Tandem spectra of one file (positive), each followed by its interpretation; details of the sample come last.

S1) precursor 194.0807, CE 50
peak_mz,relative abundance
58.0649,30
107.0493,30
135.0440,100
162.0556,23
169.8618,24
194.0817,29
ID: Ion formula C10H12NO3+; adduct and structure open. Confidence 0.98. Retention 0.8 min.
Assigned peaks: 58.0649 C3H8N+ loss of C7H4O3; 107.0493 C7H7O+ loss of C3H5NO2; 135.0440 C8H7O2+ loss of C2H5NO; 162.0556 C9H8NO2+ loss of CH4O; 194.0817 C10H12NO3+ (precursor)

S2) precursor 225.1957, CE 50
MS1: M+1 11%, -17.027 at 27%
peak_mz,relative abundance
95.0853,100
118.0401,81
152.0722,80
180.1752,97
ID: Ion formula C13H25N2O+; adduct and structure open. Class: Carboxylic acids and derivatives. Confidence 0.93. Retention 0.8 min.
Assigned peaks: 95.0853 C7H11+ loss of C6H14N2O; 180.1752 C12H22N+ loss of CH3NO

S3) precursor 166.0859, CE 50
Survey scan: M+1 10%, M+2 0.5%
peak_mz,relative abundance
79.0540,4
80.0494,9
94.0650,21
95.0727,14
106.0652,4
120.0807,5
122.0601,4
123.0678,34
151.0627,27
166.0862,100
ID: Ion formula C9H12NO2+; adduct and structure open. Confidence 0.99. Retention 0.8 min.
Assigned peaks: 79.0540 C6H7+ loss of C3H5NO2; 80.0494 C5H6N+ loss of C4H6O2; 94.0650 C6H8N+ loss of C3H4O2; 106.0652 C7H8N+ loss of C2H4O2; 120.0807 C8H10N+ loss of CH2O2; 122.0601 C7H8NO+ loss of C2H4O; 123.0678 C7H9NO+•; 151.0627 C8H9NO2+•; 166.0862 C9H12NO2+ (precursor)

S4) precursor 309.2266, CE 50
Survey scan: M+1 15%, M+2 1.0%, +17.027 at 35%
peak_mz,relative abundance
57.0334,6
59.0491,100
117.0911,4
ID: C15H33O6+; most likely C15H32O6 as [M+H]+. No structure assigned. Class: Organooxygen compounds. Confidence 0.99. Retention 0.8 min.
Ranked candidates for C15H32O6 [M+H]+: PPG (5), CC(O)COC(C)COC(C)COC(C)COC(C)CO, p=28%; CC(O)COCC(C)OC(C)COCC(C)OC(C)CO, p=8%; CC(O)COC(C)COCC(C)OCC(C)OCC(C)O, p=4%; OCCCOCCCOCCCOCCCOCCCO, p=3%; something else, p=57%
Assigned peaks: 57.0334 C3H5O+; 59.0491 C3H7O+; 117.0911 C6H13O2+ loss of C9H20O4

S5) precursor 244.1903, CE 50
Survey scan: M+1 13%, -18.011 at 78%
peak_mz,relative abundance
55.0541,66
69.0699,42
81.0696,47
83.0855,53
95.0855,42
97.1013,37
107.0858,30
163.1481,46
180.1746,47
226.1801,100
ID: C13H26NO3+; most likely C13H25NO3 as [M+H]+. No structure assigned. Class: Fatty Acyls. Confidence 0.96. Retention 0.8 min.
Ranked candidates for C13H25NO3 [M+H]+: 13-amino-13-oxotridecanoic acid, NC(=O)CCCCCCCCCCCC(=O)O (in silico), p=21%; something else, p=79%
Assigned peaks: 55.0541 C4H7+ loss of C9H19NO3; 69.0699 C5H9+ loss of C8H17NO3; 81.0696 C6H9+ loss of C7H17NO3; 83.0855 C6H11+ loss of C7H15NO3; 95.0855 C7H11+ loss of C6H15NO3; 97.1013 C7H13+ loss of C6H13NO3; 107.0858 C8H11+ loss of C5H15NO3; 163.1481 C12H19+ loss of CH7NO3; 180.1746 C12H22N+ loss of CH2O2 + H2O; 226.1801 C13H24NO2+ loss of H2O

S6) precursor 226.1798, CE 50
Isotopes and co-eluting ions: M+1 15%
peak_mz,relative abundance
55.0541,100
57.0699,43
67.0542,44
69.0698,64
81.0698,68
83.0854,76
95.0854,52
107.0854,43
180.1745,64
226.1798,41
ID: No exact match. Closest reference: FA 13:1;O2 ([M+H-H2O]+ 227.1642), shifted by -0.9840 (+HN -O). (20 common, 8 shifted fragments) Ion formula C13H24NO2+. Most simply O replaced by NH (such as acid to amide), position undetermined. The link is tentative. Co-elutes with S5, which gives this ion as a fragment: possibly formed in the source. Retention 0.8 min.
Assigned peaks: 55.0541 C4H7+ loss of C9H17NO2; 57.0699 C4H9+ loss of C9H15NO2; 67.0542 C5H7+ loss of C8H17NO2; 69.0698 C5H9+ loss of C8H15NO2; 81.0698 C6H9+ loss of C7H15NO2; 83.0854 C6H11+ loss of C7H13NO2; 95.0854 C7H11+ loss of C6H13NO2; 107.0854 C8H11+ loss of C5H13NO2; 180.1745 C12H22N+ loss of CH2O2; 226.1798 C13H24NO2+ (precursor)

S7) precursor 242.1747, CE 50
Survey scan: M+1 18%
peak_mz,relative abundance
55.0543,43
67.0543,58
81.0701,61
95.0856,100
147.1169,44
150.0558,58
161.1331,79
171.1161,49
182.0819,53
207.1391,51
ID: Ion formula C13H24NO3+; adduct and structure open. Confidence 0.99. Retention 0.8 min.
Assigned peaks: 55.0543 C4H7+ loss of C9H17NO3; 67.0543 C5H7+ loss of C8H17NO3; 81.0701 C6H9+ loss of C7H15NO3; 95.0856 C7H11+ loss of C6H13NO3; 147.1169 C11H15+ loss of C2H9NO3; 161.1331 C12H17+ loss of CH7NO3; 171.1161 C13H15+ loss of H9NO3

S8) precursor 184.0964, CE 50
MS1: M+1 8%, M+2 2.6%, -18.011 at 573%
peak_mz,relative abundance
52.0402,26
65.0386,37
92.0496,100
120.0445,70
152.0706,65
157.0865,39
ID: C9H14NO3+; most likely C9H13NO3 as [M+H]+. No structure assigned. Confidence 0.92. Retention 0.8 min.
Assigned peaks: 65.0386 C5H5+ loss of C4H9NO3; 92.0496 C6H6N+ loss of C3H8O3; 120.0445 C7H6NO+ loss of C2H8O2; 152.0706 C8H10NO2+ loss of CH4O; 157.0865 C8H13O3+ loss of HCN

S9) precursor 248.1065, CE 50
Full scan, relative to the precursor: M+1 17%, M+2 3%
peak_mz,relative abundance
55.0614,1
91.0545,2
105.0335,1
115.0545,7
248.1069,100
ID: Ion formula C17H14NO+; adduct and structure open. Confidence 0.99. Retention 0.8 min.
Assigned peaks: 91.0545 C7H7+ loss of C10H7NO; 105.0335 C7H5O+ loss of C10H9N; 115.0545 C9H7+ loss of C8H7NO; 248.1069 C17H14NO+ (precursor)

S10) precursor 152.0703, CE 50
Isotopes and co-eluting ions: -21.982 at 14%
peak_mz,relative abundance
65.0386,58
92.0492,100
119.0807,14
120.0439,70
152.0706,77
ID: Ion formula C8H10NO2+; adduct and structure open. Confidence 1.00. Retention 0.8 min.
Assigned peaks: 65.0386 C5H5+ loss of C3H5NO2; 92.0492 C6H6N+ loss of C2H4O2; 120.0439 C7H6NO+ loss of CH4O; 152.0706 C8H10NO2+ (precursor)

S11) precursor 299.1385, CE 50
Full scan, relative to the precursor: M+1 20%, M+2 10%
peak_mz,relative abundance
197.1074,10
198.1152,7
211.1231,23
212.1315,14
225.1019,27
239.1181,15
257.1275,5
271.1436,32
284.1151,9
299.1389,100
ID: Best ion formula, uncertain: C17H19N2O3+. Confidence 0.79. Retention 0.9 min.
Assigned peaks: 197.1074 C13H13N2+ loss of C4H6O3; 198.1152 C13H14N2+•; 211.1231 C14H15N2+ loss of C3H4O3; 212.1315 C14H16N2+•; 225.1019 C14H13N2O+ loss of C3H6O2; 239.1181 C15H15N2O+ loss of C2H4O2; 257.1275 C15H17N2O2+ loss of C2H2O; 271.1436 C16H19N2O2+ loss of CO; 284.1151 C16H16N2O3+•; 299.1389 C17H19N2O3+ (precursor)

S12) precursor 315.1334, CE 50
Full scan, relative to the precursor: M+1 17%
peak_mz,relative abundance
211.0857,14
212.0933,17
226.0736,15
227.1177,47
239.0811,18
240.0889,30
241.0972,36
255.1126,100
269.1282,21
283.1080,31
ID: Ion formula C17H19N2O4+; adduct and structure open. Confidence 1.00. Retention 0.9 min.
Assigned peaks: 211.0857 C13H11N2O+ loss of C4H8O3; 212.0933 C13H12N2O+•; 226.0736 C13H10N2O2+•; 227.1177 C14H15N2O+ loss of C3H4O3; 239.0811 C14H11N2O2+ loss of C3H8O2; 240.0889 C14H12N2O2+•; 241.0972 C14H13N2O2+ loss of C3H6O2; 255.1126 C15H15N2O2+ loss of C2H4O2; 269.1282 C16H17N2O2+ loss of CH2O2; 283.1080 C16H15N2O3+ loss of CH4O

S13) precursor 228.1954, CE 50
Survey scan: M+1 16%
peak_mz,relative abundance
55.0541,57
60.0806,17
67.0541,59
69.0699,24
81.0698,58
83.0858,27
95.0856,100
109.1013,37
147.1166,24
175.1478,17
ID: Ion formula C13H26NO2+; adduct and structure open. Confidence 1.00. Retention 0.9 min.
Ranked candidates for C13H25NO2 [M+H]+: 13-aminotridec-8-enoic acid, NCCCCC=CCCCCCCC(=O)O, p=12%; 12-oxotridecanamide, CC(=O)CCCCCCCCCCC(N)=O, p=12%; something else, p=76%
Assigned peaks: 55.0541 C4H7+ loss of C9H19NO2; 60.0806 C3H10N+ loss of C10H16O2; 67.0541 C5H7+ loss of C8H19NO2; 69.0699 C5H9+ loss of C8H17NO2; 81.0698 C6H9+ loss of C7H17NO2; 83.0858 C6H11+ loss of C7H15NO2; 95.0856 C7H11+ loss of C6H15NO2; 109.1013 C8H13+ loss of C5H13NO2; 147.1166 C11H15+ loss of C2H11NO2; 175.1478 C13H19+ loss of 2 H2O + NH3

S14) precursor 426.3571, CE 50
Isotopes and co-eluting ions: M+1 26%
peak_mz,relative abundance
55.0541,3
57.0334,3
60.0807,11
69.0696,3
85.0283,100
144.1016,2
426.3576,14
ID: Ion formula C25H48NO4+; adduct and structure open. Class: Fatty Acyls. Confidence 1.00. Retention 0.9 min.
Assigned peaks: 60.0807 C3H10N+; 85.0283 C4H5O2+; 426.3576 C25H48NO4+ (precursor)

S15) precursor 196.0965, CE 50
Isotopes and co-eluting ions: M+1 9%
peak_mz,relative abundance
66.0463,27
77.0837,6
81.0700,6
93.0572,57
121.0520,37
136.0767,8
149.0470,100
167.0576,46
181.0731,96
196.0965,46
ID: C10H14NO3+; most likely C10H13NO3 as [M+H]+. No structure assigned. Class: Benzene and substituted derivatives. Confidence 0.78. Retention 0.9 min.
Ranked candidates for C10H13NO3 [M+H]+: Damascenine, CNc1c(OC)cccc1C(=O)OC, p=22%; something else, p=78%
Assigned peaks: 81.0700 C6H9+ loss of C4H5NO3; 93.0572 C6H7N+•; 121.0520 C7H7NO+•; 149.0470 C8H7NO2+•; 167.0576 C8H9NO3+•; 181.0731 C9H11NO3+•; 196.0965 C10H14NO3+ (precursor)

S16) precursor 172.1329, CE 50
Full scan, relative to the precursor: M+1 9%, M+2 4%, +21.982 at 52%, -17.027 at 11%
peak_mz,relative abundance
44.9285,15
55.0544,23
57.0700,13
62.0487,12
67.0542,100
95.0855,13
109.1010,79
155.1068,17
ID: Ion formula C9H18NO2+; adduct and structure open. Confidence 1.00. Retention 0.9 min.
Assigned peaks: 55.0544 C4H7+ loss of C5H11NO2; 57.0700 C4H9+ loss of C5H9NO2; 67.0542 C5H7+ loss of C4H11NO2; 95.0855 C7H11+ loss of C2H7NO2; 109.1010 C8H13+ loss of CH5NO2; 155.1068 C9H15O2+ loss of NH3

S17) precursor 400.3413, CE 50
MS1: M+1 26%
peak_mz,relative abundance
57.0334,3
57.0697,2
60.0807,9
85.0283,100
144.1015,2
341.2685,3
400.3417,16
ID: Ion formula C23H46NO4+; adduct and structure open. Class: Fatty Acyls. Confidence 1.00. Retention 0.9 min.
Assigned peaks: 60.0807 C3H10N+; 85.0283 C4H5O2+; 400.3417 C23H46NO4+ (precursor)

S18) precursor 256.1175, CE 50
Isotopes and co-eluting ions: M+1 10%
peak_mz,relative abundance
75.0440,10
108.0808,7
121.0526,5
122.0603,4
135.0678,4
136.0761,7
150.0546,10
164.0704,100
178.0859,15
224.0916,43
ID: Ion formula C12H18NO5+; adduct and structure open. Confidence 1.00. Retention 0.9 min.
Assigned peaks: 75.0440 C3H7O2+ loss of C9H11NO3; 108.0808 C7H10N+ loss of C5H8O5; 122.0603 C7H8NO+ loss of C5H10O4; 136.0761 C8H10NO+ loss of C4H8O4; 150.0546 C8H8NO2+ loss of C4H10O3; 164.0704 C9H10NO2+ loss of C3H8O3; 178.0859 C10H12NO2+ loss of C2H6O3; 224.0916 C11H14NO4+ loss of CH4O

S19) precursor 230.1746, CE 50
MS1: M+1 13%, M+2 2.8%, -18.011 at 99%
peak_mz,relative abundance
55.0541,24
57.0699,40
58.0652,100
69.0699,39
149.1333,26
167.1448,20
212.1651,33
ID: Ion formula C12H24NO3+; adduct and structure open. Confidence 0.97. Retention 0.9 min.
Assigned peaks: 55.0541 C4H7+ loss of C8H17NO3; 57.0699 C4H9+ loss of C8H15NO3; 58.0652 C3H8N+ loss of C9H16O3; 69.0699 C5H9+ loss of C7H15NO3; 149.1333 C11H17+ loss of CH7NO3; 212.1651 C12H22NO2+ loss of H2O

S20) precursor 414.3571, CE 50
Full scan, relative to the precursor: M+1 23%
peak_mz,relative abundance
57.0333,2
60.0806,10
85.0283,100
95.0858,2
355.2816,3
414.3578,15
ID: Ion formula C24H48NO4+; adduct and structure open. Class: Fatty Acyls. Confidence 1.00. Retention 0.9 min.
Assigned peaks: 60.0806 C3H10N+; 85.0283 C4H5O2+; 414.3578 C24H48NO4+ (precursor)

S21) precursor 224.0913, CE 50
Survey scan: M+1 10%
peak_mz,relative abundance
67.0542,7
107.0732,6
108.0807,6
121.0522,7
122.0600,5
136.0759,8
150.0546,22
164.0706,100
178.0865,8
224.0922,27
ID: Ion formula C11H14NO4+; adduct and structure open. Confidence 0.99. Retention 0.9 min.
Assigned peaks: 67.0542 C5H7+ loss of C6H7NO4; 108.0807 C7H10N+ loss of C4H4O4; 122.0600 C7H8NO+ loss of C4H6O3; 136.0759 C8H10NO+ loss of C3H4O3; 150.0546 C8H8NO2+ loss of C3H6O2; 164.0706 C9H10NO2+ loss of C2H4O2; 178.0865 C10H12NO2+ loss of CH2O2; 224.0922 C11H14NO4+ (precursor)

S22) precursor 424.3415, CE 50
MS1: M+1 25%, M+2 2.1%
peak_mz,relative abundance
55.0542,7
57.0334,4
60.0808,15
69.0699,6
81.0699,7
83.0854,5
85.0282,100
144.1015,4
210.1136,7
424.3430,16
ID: Ion formula C25H46NO4+; adduct and structure open. Class: Fatty Acyls. Confidence 1.00. Retention 0.9 min.
Assigned peaks: 55.0542 C4H7+; 57.0334 C3H5O+; 60.0808 C3H10N+; 69.0699 C5H9+; 81.0699 C6H9+; 83.0854 C6H11+; 85.0282 C4H5O2+; 144.1015 C7H14NO2+; 424.3430 C25H46NO4+ (precursor)

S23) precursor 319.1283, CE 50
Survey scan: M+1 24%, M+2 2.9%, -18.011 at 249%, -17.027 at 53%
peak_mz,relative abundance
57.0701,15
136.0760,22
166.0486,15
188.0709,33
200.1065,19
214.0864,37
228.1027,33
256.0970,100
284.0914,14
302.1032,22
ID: Ion formula C16H19N2O5+; adduct and structure open. Confidence 1.00. Retention 0.9 min.
Assigned peaks: 57.0701 C4H9+; 136.0760 C8H10NO+ loss of C8H9NO4; 188.0709 C11H10NO2+ loss of C5H9NO3; 200.1065 C13H14NO+ loss of C3H5NO4; 214.0864 C13H12NO2+ loss of C3H7NO3; 228.1027 C14H14NO2+ loss of C2H5NO3; 256.0970 C15H14NO3+ loss of CH5NO2; 284.0914 C16H14NO4+ loss of H2O + NH3

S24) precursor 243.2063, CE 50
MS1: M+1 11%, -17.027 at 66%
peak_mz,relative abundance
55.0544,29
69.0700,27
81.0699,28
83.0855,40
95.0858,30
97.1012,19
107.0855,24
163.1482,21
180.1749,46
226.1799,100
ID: C13H27N2O2+; most likely C13H26N2O2 as [M+H]+. No structure assigned. Class: Fatty Acyls. Confidence 0.85. Retention 0.9 min.
Ranked candidates for C13H26N2O2 [M+H]+: tridecanediamide, NC(=O)CCCCCCCCCCCC(N)=O, p=39%; something else, p=61%
Assigned peaks: 55.0544 C4H7+ loss of C9H20N2O2; 69.0700 C5H9+ loss of C8H18N2O2; 81.0699 C6H9+ loss of C7H18N2O2; 83.0855 C6H11+ loss of C7H16N2O2; 95.0858 C7H11+ loss of C6H16N2O2; 97.1012 C7H13+ loss of C6H14N2O2; 107.0855 C8H11+ loss of C5H16N2O2; 163.1482 C12H19+ loss of CH8N2O2; 180.1749 C12H22N+ loss of CH5NO2; 226.1799 C13H24NO2+ loss of NH3

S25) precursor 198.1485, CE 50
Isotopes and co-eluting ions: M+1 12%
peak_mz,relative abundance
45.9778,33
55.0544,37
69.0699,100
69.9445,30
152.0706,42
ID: Ion formula C11H20NO2+; adduct and structure open. Confidence 0.99. Retention 0.9 min.
Assigned peaks: 55.0544 C4H7+ loss of C7H13NO2; 69.0699 C5H9+ loss of C6H11NO2

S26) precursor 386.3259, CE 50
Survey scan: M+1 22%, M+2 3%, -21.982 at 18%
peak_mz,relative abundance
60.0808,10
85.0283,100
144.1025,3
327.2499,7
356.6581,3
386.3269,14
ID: Ion formula C22H44NO4+; adduct and structure open. Class: Fatty Acyls. Confidence 0.99. Retention 0.9 min.
Assigned peaks: 60.0808 C3H10N+; 85.0283 C4H5O2+; 386.3269 C22H44NO4+ (precursor)

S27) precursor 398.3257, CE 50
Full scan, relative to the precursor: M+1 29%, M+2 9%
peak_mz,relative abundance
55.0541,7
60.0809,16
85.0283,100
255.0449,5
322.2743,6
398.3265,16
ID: Ion formula C23H44NO4+; adduct and structure open. Class: Fatty Acyls. Confidence 1.00. Retention 0.9 min.
Assigned peaks: 55.0541 C4H7+; 60.0809 C3H10N+; 85.0283 C4H5O2+; 322.2743 C20H36NO2+ loss of C3H8O2; 398.3265 C23H44NO4+ (precursor)

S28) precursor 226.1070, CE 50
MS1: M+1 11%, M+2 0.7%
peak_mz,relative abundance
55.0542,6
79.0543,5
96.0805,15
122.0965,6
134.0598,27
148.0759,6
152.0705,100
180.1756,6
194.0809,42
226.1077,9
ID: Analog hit: 3-[5-acetyl-4-(carboxymethyl)-1H-pyrrol-3-yl]propanoic acid | CC(=O)c1[nH]cc(CCC(=O)O)c1CC(=O)O | [M+H]+ | delta -13.9793 | +H2 -O. 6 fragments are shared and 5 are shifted. Ion C11H16NO4+, neutral C11H15NO4. The formula is firmer than the structure. Retention 0.9 min.
Assigned peaks: 79.0543 C6H7+ loss of C5H9NO4; 96.0805 C6H10N+ loss of C5H6O4; 134.0598 C8H8NO+ loss of C3H8O3; 148.0759 C9H10NO+ loss of C2H6O3; 152.0705 C8H10NO2+ loss of C3H6O2; 194.0809 C10H12NO3+ loss of CH4O; 226.1077 C11H16NO4+ (precursor)

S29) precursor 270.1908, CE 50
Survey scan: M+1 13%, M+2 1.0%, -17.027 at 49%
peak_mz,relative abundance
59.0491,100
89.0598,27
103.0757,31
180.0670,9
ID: 2,5,8,11,14-Pentaoxahexadecan-16-ol, COCCOCCOCCOCCOCCO; C11H24O6, [M+NH4]+. No standard was run. Class: Organooxygen compounds. Confidence 0.91. Retention 0.9 min.
Ranked candidates for C11H24O6 [M+NH4]+: 2,5,8,11,14-Pentaoxahexadecan-16-ol, COCCOCCOCCOCCOCCO, p=91%; something else, p=9%
Assigned peaks: 59.0491 C3H7O+; 89.0598 C4H9O2+ loss of C7H19NO4; 103.0757 C5H11O2+ (piece *CCOCCOC)

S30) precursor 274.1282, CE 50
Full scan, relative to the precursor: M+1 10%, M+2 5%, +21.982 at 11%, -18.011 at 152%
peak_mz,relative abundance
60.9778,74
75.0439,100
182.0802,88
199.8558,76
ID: Ion formula C12H20NO6+; adduct and structure open. This ion alone may not settle the call. Confidence 0.93. Retention 0.9 min.
Assigned peaks: 75.0439 C3H7O2+ loss of C9H13NO4; 182.0802 C9H12NO3+ loss of C3H8O3

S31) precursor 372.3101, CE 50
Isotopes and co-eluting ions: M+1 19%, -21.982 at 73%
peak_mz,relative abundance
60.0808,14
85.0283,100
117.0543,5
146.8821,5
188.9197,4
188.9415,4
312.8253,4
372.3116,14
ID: Ion formula C21H42NO4+; adduct and structure open. Class: Fatty Acyls. Confidence 0.97. Retention 0.9 min.
Assigned peaks: 60.0808 C3H10N+; 85.0283 C4H5O2+; 117.0543 C5H9O3+; 372.3116 C21H42NO4+ (precursor)

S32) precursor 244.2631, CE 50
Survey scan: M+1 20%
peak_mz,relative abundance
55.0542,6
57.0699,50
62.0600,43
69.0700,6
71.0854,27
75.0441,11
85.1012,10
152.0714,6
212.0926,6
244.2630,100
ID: C15H34NO+; most likely C15H33NO as [M+H]+. No structure assigned. Confidence 0.95. Retention 0.9 min.
Ranked candidates for C15H33NO [M+H]+: 2-(tridecan-2-ylamino)ethanol, CCCCCCCCCCCC(C)NCCO, p=15%; something else, p=85%
Assigned peaks: 55.0542 C4H7+ loss of C11H27NO; 57.0699 C4H9+ loss of C11H25NO; 62.0600 C2H8NO+ loss of C13H26; 69.0700 C5H9+ loss of C10H25NO; 71.0854 C5H11+ loss of C10H23NO; 85.1012 C6H13+ loss of C9H21NO; 244.2630 C15H34NO+ (precursor)

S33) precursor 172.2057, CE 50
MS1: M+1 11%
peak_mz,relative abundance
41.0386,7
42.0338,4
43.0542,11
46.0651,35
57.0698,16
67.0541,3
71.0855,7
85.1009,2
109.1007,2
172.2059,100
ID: C11H26N+; most likely C11H25N as [M+H]+. No structure assigned. Class: Organonitrogen compounds. Confidence 0.95. Retention 0.9 min.
Ranked candidates for C11H25N [M+H]+: N,N-dimethylnonan-1-amine, CCCCCCCCCN(C)C, p=46%; something else, p=54%
Assigned peaks: 41.0386 C3H5+ loss of C8H21N; 43.0542 C3H7+ loss of C8H19N; 46.0651 C2H8N+ loss of C9H18; 57.0698 C4H9+ loss of C7H17N; 71.0855 C5H11+ loss of C6H15N; 85.1009 C6H13+ loss of C5H13N; 172.2059 C11H26N+ (precursor)

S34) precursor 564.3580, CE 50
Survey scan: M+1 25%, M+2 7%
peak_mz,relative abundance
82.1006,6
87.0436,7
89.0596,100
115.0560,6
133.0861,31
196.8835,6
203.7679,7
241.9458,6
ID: dodecaethylene glycol, OCCOCCOCCOCCOCCOCCOCCOCCOCCOCCOCCOCCO; C24H50O13, [M+NH4]+. No standard was run. Class: Organooxygen compounds. Confidence 0.93. Retention 0.9 min.
Ranked candidates for C24H50O13 [M+NH4]+: dodecaethylene glycol, OCCOCCOCCOCCOCCOCCOCCOCCOCCOCCOCCOCCO, p=93%; something else, p=7%
Assigned peaks: 87.0436 C4H7O2+; 89.0596 C4H9O2+ (piece *CCOCCO); 133.0861 C6H13O3+ (piece *CCOCCOCCO)

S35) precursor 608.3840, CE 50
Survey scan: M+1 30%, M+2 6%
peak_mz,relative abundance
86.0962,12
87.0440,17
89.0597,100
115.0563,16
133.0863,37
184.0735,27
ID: HO-PEG13-OH, OCCOCCOCCOCCOCCOCCOCCOCCOCCOCCOCCOCCOCCO; C26H54O14, [M+NH4]+. No standard was run. Class: Organooxygen compounds. Confidence 0.93. Retention 0.9 min.
Ranked candidates for C26H54O14 [M+NH4]+: HO-PEG13-OH, OCCOCCOCCOCCOCCOCCOCCOCCOCCOCCOCCOCCOCCO, p=93%; something else, p=7%
Assigned peaks: 87.0440 C4H7O2+; 89.0597 C4H9O2+ (piece *CCOCCO); 133.0863 C6H13O3+ (piece *CCOCCOCCO); 184.0735 C9H12O4+•

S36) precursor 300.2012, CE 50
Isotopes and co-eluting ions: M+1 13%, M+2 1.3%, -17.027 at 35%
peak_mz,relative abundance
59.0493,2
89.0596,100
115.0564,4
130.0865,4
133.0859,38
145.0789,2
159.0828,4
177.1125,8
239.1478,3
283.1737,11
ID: Hexaethylene glycol, OCCOCCOCCOCCOCCOCCO; C12H26O7, [M+NH4]+. No standard was run. Class: Organooxygen compounds. Confidence 0.93. Retention 1.0 min.
Ranked candidates for C12H26O7 [M+NH4]+: Hexaethylene glycol, OCCOCCOCCOCCOCCOCCO, p=93%; something else, p=7%
Assigned peaks: 89.0596 C4H9O2+ (piece *CCOCCO); 133.0859 C6H13O3+ (piece *CCOCCOCCO)

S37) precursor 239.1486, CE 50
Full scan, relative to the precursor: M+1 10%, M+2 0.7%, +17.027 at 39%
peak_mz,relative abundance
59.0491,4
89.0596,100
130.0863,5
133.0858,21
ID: Ion formula C10H23O6+; adduct and structure open. Class: Organooxygen compounds. Confidence 1.00. Retention 1.0 min.
Assigned peaks: 89.0596 C4H9O2+ loss of C6H14O4; 133.0858 C6H13O3+ loss of C4H10O3

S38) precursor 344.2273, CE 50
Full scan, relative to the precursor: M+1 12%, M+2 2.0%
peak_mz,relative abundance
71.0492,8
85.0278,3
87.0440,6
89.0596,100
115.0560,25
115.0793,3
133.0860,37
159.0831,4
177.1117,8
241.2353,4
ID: heptaethylene glycol, OCCOCCOCCOCCOCCOCCOCCO; C14H30O8, [M+NH4]+. No standard was run. Class: Organooxygen compounds. Confidence 0.91. Retention 1.0 min.
Ranked candidates for C14H30O8 [M+NH4]+: heptaethylene glycol, OCCOCCOCCOCCOCCOCCOCCO, p=91%; something else, p=9%
Assigned peaks: 71.0492 C4H7O+; 87.0440 C4H7O2+; 89.0596 C4H9O2+ (piece *CCOCCO); 133.0860 C6H13O3+ (piece *CCOCCOCCO); 177.1117 C8H17O4+ (piece *CCOCCOCCOCCO)

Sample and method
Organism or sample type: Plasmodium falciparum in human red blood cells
Instrument: Thermo Orbitrap Exploris 240
Dose: 41 µM
Health: infected
Material: red blood cells
Strain: PfD7-GFP
Time: 12 h
Sample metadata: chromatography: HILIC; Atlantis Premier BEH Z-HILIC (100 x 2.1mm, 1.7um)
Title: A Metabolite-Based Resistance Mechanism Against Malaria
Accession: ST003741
